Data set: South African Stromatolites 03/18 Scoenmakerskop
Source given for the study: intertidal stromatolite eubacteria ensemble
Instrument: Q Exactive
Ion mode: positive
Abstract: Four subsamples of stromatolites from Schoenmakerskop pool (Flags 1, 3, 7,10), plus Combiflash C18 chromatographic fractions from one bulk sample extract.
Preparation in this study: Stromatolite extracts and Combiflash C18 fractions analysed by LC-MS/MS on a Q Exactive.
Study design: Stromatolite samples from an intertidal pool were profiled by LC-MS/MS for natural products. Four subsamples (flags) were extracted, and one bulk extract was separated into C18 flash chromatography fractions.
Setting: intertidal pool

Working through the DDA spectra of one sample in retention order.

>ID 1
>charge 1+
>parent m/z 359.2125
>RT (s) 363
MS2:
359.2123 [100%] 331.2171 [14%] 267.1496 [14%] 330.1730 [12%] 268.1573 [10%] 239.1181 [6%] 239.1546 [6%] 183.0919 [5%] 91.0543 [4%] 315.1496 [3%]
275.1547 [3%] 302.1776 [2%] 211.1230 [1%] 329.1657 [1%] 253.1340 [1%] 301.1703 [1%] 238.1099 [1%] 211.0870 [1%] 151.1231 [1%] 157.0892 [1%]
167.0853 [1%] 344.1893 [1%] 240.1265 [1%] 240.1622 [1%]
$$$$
Ion C24H27N2O+, likely [M+H]+ of C24H26N2O; structure open.
Annotated peaks: 91.0543 C7H7+; 151.1231 C9H15N2+; 167.0853 C13H11+; 183.0919 C12H11N2+; 211.0870 C13H11N2O+; 211.1230 C14H15N2+; 239.1181 C15H15N2O+; 239.1546 C16H19N2+; 253.1340 C16H17N2O+; 267.1496 C17H19N2O+; 268.1573 C17H20N2O+•; 275.1547 C19H19N2+; 301.1703 C21H21N2+; 302.1776 C21H22N2+•; 315.1496 C21H19N2O+; 329.1657 C22H21N2O+; 330.1730 C22H22N2O+•; 331.2171 C23H27N2+; 359.2123 C24H27N2O+ precursor

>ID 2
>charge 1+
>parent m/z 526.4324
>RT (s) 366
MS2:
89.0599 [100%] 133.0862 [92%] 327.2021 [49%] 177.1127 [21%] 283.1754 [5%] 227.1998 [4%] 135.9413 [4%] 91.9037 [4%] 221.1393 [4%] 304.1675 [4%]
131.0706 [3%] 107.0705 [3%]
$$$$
Ion C27H60NO8+, likely [M+NH4]+ of C27H56O8; structure open. Class: Organooxygen compounds.
Annotated peaks: 227.1998 C14H27O2+; 283.1754 C12H27O7+; 327.2021 C14H31O8+
Candidates for C27H56O8 [M+NH4]+, with the chance of each: 0.19 CCCCCCCCCCCCCOCCOCCOCCOCCOCCOCCOCCO; 0.10 CCCCCCCCCCCC(C)OCCOCCOCCOCCOCCOCCOCCO (in silico); 0.71 something else

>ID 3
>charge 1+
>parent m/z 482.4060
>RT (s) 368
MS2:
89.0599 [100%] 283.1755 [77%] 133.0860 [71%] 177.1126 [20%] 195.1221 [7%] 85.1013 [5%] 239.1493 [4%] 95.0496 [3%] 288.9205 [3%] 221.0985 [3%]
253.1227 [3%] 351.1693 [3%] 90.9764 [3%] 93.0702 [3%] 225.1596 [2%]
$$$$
Ion C25H56NO7+, likely [M+NH4]+ of C25H52O7; structure open.
Annotated peaks: 85.1013 C6H13+; 195.1221 C8H19O5+; 239.1493 C10H23O6+; 283.1755 C12H27O7+
Candidates for C25H52O7 [M+NH4]+, with the chance of each: 0.28 CCCCCCCCCCCCCOCCOCCOCCOCCOCCOCCO; 0.06 CCCCCCCCCCCC(C)OCCOCCOCCOCCOCCOCCO (in silico); 0.66 something else

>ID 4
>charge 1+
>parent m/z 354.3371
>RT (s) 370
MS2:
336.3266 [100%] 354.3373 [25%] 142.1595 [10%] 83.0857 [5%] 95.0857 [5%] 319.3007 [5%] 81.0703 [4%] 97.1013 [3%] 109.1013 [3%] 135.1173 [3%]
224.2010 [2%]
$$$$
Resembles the [M+H]+ spectrum of 3-hydroxytridecanoyl amylamine (CCCCCCCCCCC(O)CC(=O)NCCCCC, m/z 300.2897); the precursor differs by +C4H6. Formula C22H43NO2, [M+H]+. Treat the relationship as a lead only.
Annotated peaks: 81.0703 C6H9+; 83.0857 C6H11+; 95.0857 C7H11+; 97.1013 C7H13+; 109.1013 C8H13+; 135.1173 C10H15+; 142.1595 C9H20N+; 224.2010 C14H26NO+; 336.3266 C22H42NO+; 354.3373 C22H44NO2+ precursor

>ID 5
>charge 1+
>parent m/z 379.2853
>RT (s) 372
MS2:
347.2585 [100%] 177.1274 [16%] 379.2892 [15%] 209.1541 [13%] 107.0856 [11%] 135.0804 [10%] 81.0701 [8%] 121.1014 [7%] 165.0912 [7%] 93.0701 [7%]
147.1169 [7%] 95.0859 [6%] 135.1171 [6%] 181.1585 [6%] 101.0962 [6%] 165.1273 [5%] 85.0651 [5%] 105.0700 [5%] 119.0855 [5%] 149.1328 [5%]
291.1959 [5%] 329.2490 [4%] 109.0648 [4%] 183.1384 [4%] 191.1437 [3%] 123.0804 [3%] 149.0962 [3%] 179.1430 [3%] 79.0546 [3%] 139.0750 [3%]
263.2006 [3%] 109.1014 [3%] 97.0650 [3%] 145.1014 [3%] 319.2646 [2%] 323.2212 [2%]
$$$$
Composition C23H39O4+; not identified further.
Annotated peaks: 81.0701 C6H9+; 85.0651 C5H9O+; 93.0701 C7H9+; 95.0859 C7H11+; 101.0962 C6H13O+; 105.0700 C8H9+; 107.0856 C8H11+; 119.0855 C9H11+; 121.1014 C9H13+; 135.0804 C9H11O+; 135.1171 C10H15+; 147.1169 C11H15+; 149.1328 C11H17+; 165.0912 C10H13O2+; 165.1273 C11H17O+; 177.1274 C12H17O+; 181.1585 C12H21O+; 209.1541 C13H21O2+; 291.1959 C18H27O3+; 347.2585 C22H35O3+; 379.2892 C23H39O4+ precursor
